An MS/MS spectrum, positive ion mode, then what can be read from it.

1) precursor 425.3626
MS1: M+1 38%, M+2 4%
[(57.070, 100)[C4H9+] (81.070, 85)[C6H9+] (127.112, 61)[C8H15O+] (143.813, 57) (155.143, 91)[C10H19O+] (416.750, 62)]
Interpretation: The ion is C26H49O4+. Possibly formed in the source. (p = 0.96). Elutes at 17.2 min. Energy setting: 23.

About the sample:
Sample origin: Homo sapiens
Instrument: Thermo Orbitrap Exploris 240
Time: 48 hours post infection
Strain: HFF-hTERT fibroblasts
Material: cultured fibroblast cells
Treatment: HCMV infection (TB40/E-GFP)
Sample: sample source: Primary human fibroblast cells (HFF); chromatography: Reversed phase; Phenomenex Kinetex C18 (100 x 2.1mm,2.6um)
Study: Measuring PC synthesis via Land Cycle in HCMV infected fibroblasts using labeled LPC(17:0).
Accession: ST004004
